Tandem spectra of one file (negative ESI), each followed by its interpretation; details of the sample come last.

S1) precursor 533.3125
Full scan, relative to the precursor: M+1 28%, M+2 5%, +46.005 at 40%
high (> 40 %): 485.2904 [C29H41O6- (loss of CH4O2)] / 533.3118 [precursor] | low (≤ 10 %): 53.9234 / 61.9883 / 272.0074 / 301.3462 / 485.3600 / 486.2937 / 503.3021 [C29H43O7- (loss of CH2O)]
Result: Ion C30H45O8-, likely [M-H]- of C30H46O8; structure open. tR 475 s. Collision energy 30.
Candidates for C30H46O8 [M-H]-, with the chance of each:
- CC1(CO)CC(O)C2(C(=O)O)CCC34CC3(C=CC3C5(C)C(O)C(O)C(O)C(C)(CO)C5CCC34C)C2C1 (23%)
- CC1CCC2(C(=O)O)CCC3(C)C(=CCC4C5(C)CC(O)C(O)C(CO)(C(=O)O)C5CCC43C)C2C1(C)O (5%)
- CC1(CO)CC(O)C2(C(=O)O)CCC34CC3(C=CC3C5(C)CC(O)C(O)C(CO)(CO)C5CCC34C)C2C1 (3%)
- other (69%)

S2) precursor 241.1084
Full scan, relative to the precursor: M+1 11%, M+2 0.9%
high (> 40 %): 59.0139 [C2H3O2- (loss of C10H14O3)] / 197.1184 [C11H17O3- (loss of CO2)] | mid (10–40 %): 68.9559 / 103.9200 / 149.9131 / 181.0873 [C10H13O3- (loss of C2H4O2)] / 213.9164 / 241.1057 [precursor] | low (≤ 10 %): 61.9882 / 68.0221 / 68.9524 / 119.0871 [C9H11- (loss of C3H6O5)] / 137.0965 [C9H13O- (loss of C3H4O4)] / 150.9158 / 179.1073 [C11H15O2- (loss of CH2O3)]
Result: Ion formula C12H17O5-; adduct and structure open. tR 477 s. Collision energy 30.

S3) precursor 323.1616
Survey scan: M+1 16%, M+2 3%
high (> 40 %): 136.0767 [C8H10NO- (loss of C8H13NO4)] | mid (10–40 %): 261.1606 [C15H21N2O2- (loss of CH2O3)] | low (≤ 10 %): 137.0605 [C8H9O2- (loss of C8H14N2O3)] / 182.0824 [C9H12NO3- (loss of C7H11NO2)] / 261.1873 / 305.1511 / 323.1609 [precursor]
Result: Ion C16H23N2O5-, likely [M-H]- of C16H24N2O5; structure open. tR 450 s. Collision energy 30.

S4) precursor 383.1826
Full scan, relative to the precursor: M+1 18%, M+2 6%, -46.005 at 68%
high (> 40 %): 124.0769 [C7H10NO-] / 154.0876 [C8H12NO2-] / 257.1654 [C16H21N2O- (loss of C2H6O6)] / 275.1764 [C16H23N2O2- (loss of C2H4O5)] | mid (10–40 %): 108.0456 [C6H6NO-] / 222.1036 / 269.0665 [C12H13O7- (loss of C6H14N2)] / 337.1787
Result: Ion formula probably C18H27N2O7-. tR 459 s. Collision energy 30.

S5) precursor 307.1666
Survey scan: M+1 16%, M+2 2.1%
high (> 40 %): 138.0923 [C8H12NO- (loss of C8H11NO3)] / 182.0822 [C9H12NO3- (loss of C7H11NO)] / 307.1664 [precursor] | mid (10–40 %): 59.0139 [C2H3O2-] / 122.0610 [C7H8NO- (loss of C9H15NO3)] / 263.1765 [C15H23N2O2- (loss of CO2)] | low (≤ 10 %): 51.9283 / 71.0137 / 72.0455 / 89.1063 / 110.0608 [C6H8NO- (loss of C10H15NO3)] / 139.0960 / 150.0917 / 164.0716 [C9H10NO2- (loss of C7H13NO2)] / 183.0857 / 190.1235 [C12H16NO- (loss of C4H7NO3)] / 235.1455 / 245.1648 [C15H21N2O- (loss of CH2O3)] / 246.1496 [C15H20NO2- (loss of CH3NO2)] / 264.1798
Result: Ion C16H23N2O4-, likely [M-H]- of C16H24N2O4; structure open. tR 481 s. Collision energy 30.

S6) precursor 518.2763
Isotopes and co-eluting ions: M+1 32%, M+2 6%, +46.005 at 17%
high (> 40 %): 154.0508 [C7H8NO3-] / 518.2758 [precursor] | low (≤ 10 %): 155.0715 [C8H11O3-] / 301.2986 / 416.2443 / 474.2864 [C27H40NO6- (loss of CO2)]
Result: Ion formula C28H40NO8-; adduct and structure open. tR 470 s. Collision energy 30.

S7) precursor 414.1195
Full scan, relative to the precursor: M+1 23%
high (> 40 %): 84.0090 [C3H2NO2-] / 329.1026 [C18H17O6- (loss of C3H3NO2)] | mid (10–40 %): 137.0245 [C7H5O3-] | low (≤ 10 %): 51.9361 / 196.9414
Result: Ion formula probably C21H20NO8-. tR 441 s. Collision energy 30.

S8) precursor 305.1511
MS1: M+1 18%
high (> 40 %): 136.0766 [C8H10NO- (loss of C8H11NO3)] / 168.0666 [C8H10NO3- (loss of C8H11NO)] | mid (10–40 %): 124.0766 [C7H10NO- (loss of C9H11NO3)] / 180.0665 [C9H10NO3- (loss of C7H11NO)] / 261.1611 [C15H21N2O2- (loss of CO2)] / 305.1511 [precursor] | low (≤ 10 %): 59.0139 [C2H3O2-] / 108.0454 [C6H6NO- (loss of C10H15NO3)] / 122.0609 / 137.0611 / 137.0804 / 138.0922 / 188.1079 / 218.1545
Result: Ion formula C16H21N2O4-; adduct and structure open. tR 454 s. Collision energy 30.

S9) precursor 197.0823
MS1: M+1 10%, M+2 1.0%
high (> 40 %): 153.0921 [C9H13O2- (loss of CO2)] | mid (10–40 %): 197.0819 [precursor] | low (≤ 10 %): 61.9882 / 96.9612 / 97.9603 / 135.0815 [C9H11O- (loss of CH2O3)] / 141.9504 / 152.9053 / 154.0954 / 160.8419 / 162.8396 / 168.9463
Result: Ion C10H13O4-, likely [M-H]- of C10H14O4; structure open. tR 482 s. Collision energy 30.
Candidates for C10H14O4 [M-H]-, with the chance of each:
- Camphanic acid, CC12CCC(C(=O)O)(OC1=O)C2(C)C (6%)
- other (94%)

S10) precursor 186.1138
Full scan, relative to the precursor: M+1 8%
high (> 40 %): 130.0871 [C6H12NO2- (loss of C3H4O)] | mid (10–40 %): 186.1134 [precursor] | low (≤ 10 %): 61.9883 / 72.0453 / 97.9696 / 139.8726 / 141.9595 / 142.1238 [C8H16NO- (loss of CO2)]
Result: Ion C9H16NO3-, likely [M-H]- of C9H17NO3; structure open. Likely class: Carboxylic acids and derivatives. tR 457 s. Collision energy 30.

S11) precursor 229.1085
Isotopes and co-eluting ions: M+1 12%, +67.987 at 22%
high (> 40 %): 211.0978 [C11H15O4- (loss of H2O)] / 229.1082 [precursor] | mid (10–40 %): 99.0087 [C4H3O3- (loss of C7H14O2)] / 167.1079 [C10H15O2- (loss of CH2O3)] / 185.1185 [C10H17O3- (loss of CO2)] / 193.0876 [C11H13O3- (loss of 2 H2O)] | low (≤ 10 %): 51.9744 / 69.0625 / 69.0661 / 116.9623 / 149.0974 [C10H13O- (loss of CH4O4)] / 190.8310
Result: Ion C11H17O5-, likely [M-H]- of C11H18O5; structure open. Likely class: Keto acids and derivatives. tR 465 s. Collision energy 30.
Candidates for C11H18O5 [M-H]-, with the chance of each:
- 4-oxoundecanedioic acid, O=C(O)CCCCCCC(=O)CCC(=O)O (in silico) (19%)
- other (81%)

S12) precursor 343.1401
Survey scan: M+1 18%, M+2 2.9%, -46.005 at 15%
high (> 40 %): 297.1345 [C15H21O6- (loss of CH2O2)] | mid (10–40 %): 71.0139 [C3H3O2-] / 133.0290 [C8H5O2-] / 135.0451 [C8H7O2-] / 163.0616 [C6H11O5- (loss of C10H12O3)] / 165.0932 / 177.0198 [C9H5O4- (loss of C7H18O4)] / 179.0350 [C9H7O4- (loss of C7H16O4)] / 245.0107 / 326.0174 | low (≤ 10 %): 73.0295 [C3H5O2-] / 302.3517 / 304.8109
Result: Ion formula C16H23O8-; adduct and structure open. tR 472 s. Collision energy 30.

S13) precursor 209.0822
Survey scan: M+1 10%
high (> 40 %): 91.0553 [C7H7- (loss of C4H6O4)] / 121.0295 [C7H5O2- (loss of C4H8O2)] / 209.0819 [precursor] | mid (10–40 %): 147.0454 [C9H7O2- (loss of C2H6O2)] / 165.0557 [C9H9O3- (loss of C2H4O)] | low (≤ 10 %): 59.0138 [C2H3O2- (loss of C9H10O2)] / 78.1058 / 121.0660 [C8H9O- (loss of C3H4O3)] / 135.0451 [C8H7O2- (loss of C3H6O2)] / 163.0403 [C9H7O3- (loss of C2H6O)] / 191.0719 [C11H11O3- (loss of H2O)]
Result: Ion formula C11H13O4-; adduct and structure open. tR 454 s. Collision energy 30.

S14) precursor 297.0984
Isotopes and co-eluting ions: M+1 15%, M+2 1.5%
high (> 40 %): 121.0294 [C7H5O2- (loss of C7H12O5)] / 297.0983 [precursor] | low (≤ 10 %): 122.0325 / 235.1346 / 253.1444
Result: Ion C14H17O7-, likely [M-H]- of C14H18O7; structure open. Likely class: Benzene and substituted derivatives. tR 462 s. Collision energy 30.
Candidates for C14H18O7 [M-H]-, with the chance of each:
- 4-[2-[2-(2-hydroxyethoxy)ethoxy]ethoxycarbonyl]benzoic acid, O=C(O)c1ccc(C(=O)OCCOCCOCCO)cc1 (49%)
- 3-[2-[2-(2-hydroxyethoxy)ethoxy]ethoxycarbonyl]benzoic acid, O=C(O)c1cccc(C(=O)OCCOCCOCCO)c1 (12%)
- other (39%)

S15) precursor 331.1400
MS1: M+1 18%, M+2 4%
high (> 40 %): 331.1404 [precursor] | mid (10–40 %): 115.0398 [C5H7O3-] / 153.0923 [C9H13O2- (loss of C6H10O6)] / 171.1023 [C9H15O3- (loss of C6H8O5)] / 215.0927 [C10H15O5- (loss of C5H8O3)] / 313.1299 [C15H21O7- (loss of H2O)] | low (≤ 10 %): 59.0140 [C2H3O2-] / 71.0498 [C4H7O-] / 136.8964 / 153.1029 / 162.0524 / 169.0858 / 182.1308 / 197.0814 [C10H13O4- (loss of C5H10O4)] / 269.1394 [C14H21O5- (loss of CH2O3)]
Result: Ion C15H23O8-, likely [M-H]- of C15H24O8; structure open. tR 444 s. Collision energy 30.

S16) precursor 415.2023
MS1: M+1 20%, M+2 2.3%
high (> 40 %): 155.1190 [C8H15N2O-] / 337.2246 [C17H29N4O3- (loss of CH2O2S)] / 415.2017 [precursor] | mid (10–40 %): 85.0406 [C3H5N2O-] / 86.0247 [C3H4NO2-] / 181.0986 [C9H13N2O2-] / 268.2027 [C14H26N3O2- (loss of C4H5NO3S)] / 371.2127 [C17H31N4O3S- (loss of CO2)] / 381.2153 | low (≤ 10 %): 61.9883 / 71.9161 / 83.1195 / 111.0568 [C5H7N2O-] / 119.0283 / 120.0128 [C3H6NO2S-] / 129.1033 [C6H13N2O-] / 139.0873 [C7H11N2O-] / 153.1037 [C8H13N2O-] / 208.1347 [C12H18NO2-] / 225.1613 [C12H21N2O2- (loss of C6H10N2O3S)] / 266.1880 / 290.0557 / 294.1850 / 325.2266 / 336.7660 / 338.2263
Result: Ion C18H31N4O5S-, likely [M-H]- of C18H32N4O5S; structure open. Likely class: Polypeptides. tR 456 s. Collision energy 30.

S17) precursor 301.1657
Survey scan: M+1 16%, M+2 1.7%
high (> 40 %): 301.1654 [precursor] | mid (10–40 %): 283.1549 [C15H23O5- (loss of H2O)] | low (≤ 10 %): 73.0294 [C3H5O2-] / 97.0657 [C6H9O-] / 123.0816 / 127.1127 [C8H15O- (loss of C7H10O5)] / 141.0920 [C8H13O2- (loss of C7H12O4)] / 153.0920 [C9H13O2- (loss of C6H12O4)] / 171.1026 [C9H15O3- (loss of C6H10O3)] / 185.0819 [C9H13O4- (loss of C6H12O2)] / 197.1188 [C11H17O3- (loss of C4H8O3)] / 209.1181 [C12H17O3- (loss of C3H8O3)] / 221.1546 [C14H21O2- (loss of CH4O4)] / 239.1650 [C14H23O3- (loss of CH2O3)] / 265.1445 [C15H21O4- (loss of 2 H2O)] / 284.1586
Result: Ion formula C15H25O6-; adduct and structure open. tR 441 s. Collision energy 30.

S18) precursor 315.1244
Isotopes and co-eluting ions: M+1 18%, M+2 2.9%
high (> 40 %): 241.1235 [C16H17O2- (loss of C2H2O3)] / 315.1238 [precursor] | mid (10–40 %): 285.1124 [C17H17O4- (loss of CH2O)] | low (≤ 10 %): 107.0500 / 121.0294 [C7H5O2- (loss of C11H14O3)] / 149.0606 / 184.8901 / 241.0986 / 242.1265 / 247.1542 / 267.1033 [C17H15O3- (loss of CH4O2)] / 297.1125
Result: Ion C18H19O5-, likely [M-H]- of C18H20O5; structure open. tR 473 s. Collision energy 30.

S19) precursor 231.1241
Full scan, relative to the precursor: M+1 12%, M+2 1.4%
high (> 40 %): 171.1025 [C9H15O3- (loss of C2H4O2)] / 231.1236 [precursor] | mid (10–40 %): 59.0138 [C2H3O2- (loss of C9H16O3)] / 169.1233 [C10H17O2- (loss of CH2O3)] / 213.1130 [C11H17O4- (loss of H2O)] | low (≤ 10 %): 99.9256 / 151.1124 / 187.9416
Result: Ion formula C11H19O5-; adduct and structure open. Likely class: Hydroxy acids and derivatives. tR 475 s. Collision energy 30.

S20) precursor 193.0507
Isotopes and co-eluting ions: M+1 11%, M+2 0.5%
high (> 40 %): 193.0505 [precursor] | mid (10–40 %): 149.0607 [C9H9O2- (loss of CO2)] | low (≤ 10 %): 131.0502 [C9H7O- (loss of CH2O3)] / 147.0450 [C9H7O2- (loss of CH2O2)] / 150.0644 / 175.0402 [C10H7O3- (loss of H2O)]
Result: Ion formula C10H9O4-; adduct and structure open. tR 456 s. Collision energy 30.

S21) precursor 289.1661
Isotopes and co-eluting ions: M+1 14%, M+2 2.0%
high (> 40 %): 289.1657 [precursor] | mid (10–40 %): 227.1653 [C13H23O3- (loss of CH2O3)] / 271.1557 [C14H23O5- (loss of H2O)] | low (≤ 10 %): 71.0952 / 83.0505 [C5H7O-] / 101.0607 [C5H9O2- (loss of C9H16O4)] / 125.0968 [C8H13O- (loss of C6H12O5)] / 146.8763 / 149.1293 / 171.1025 [C9H15O3- (loss of C5H10O3)] / 172.1061 / 209.1544 [C13H21O2- (loss of CH4O4)] / 228.1700 / 229.1445 [C12H21O4- (loss of C2H4O2)] / 234.7549 / 243.1596 [C13H23O4- (loss of CH2O2)] / 245.1755 [C13H25O4- (loss of CO2)] / 253.1449 [C14H21O4- (loss of 2 H2O)]
Result: Ion formula C14H25O6-; adduct and structure open. Likely class: Fatty Acyls. tR 474 s. Collision energy 30.

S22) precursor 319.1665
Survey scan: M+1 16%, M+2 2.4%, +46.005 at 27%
high (> 40 %): 124.0766 [C7H10NO- (loss of C10H13NO3)] / 150.0923 [C9H12NO- (loss of C8H11NO3)] / 257.1659 [C16H21N2O- (loss of CH2O3)] / 275.1766 [C16H23N2O2- (loss of CO2)] | mid (10–40 %): 134.0611 [C8H8NO- (loss of C9H15NO3)] / 319.1687 [precursor] | low (≤ 10 %): 120.0823 [C8H10N- (loss of C9H13NO4)] / 213.1026 / 214.1600 [C15H20N- (loss of C2H3NO4)] / 232.1705 [C15H22NO- (loss of C2HNO3)] / 276.1803
Result: Ion C17H23N2O4-, likely [M-H]- of C17H24N2O4; structure open. tR 458 s. Collision energy 30.

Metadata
Acquired on: Thermo Scientific Q Exactive Plus
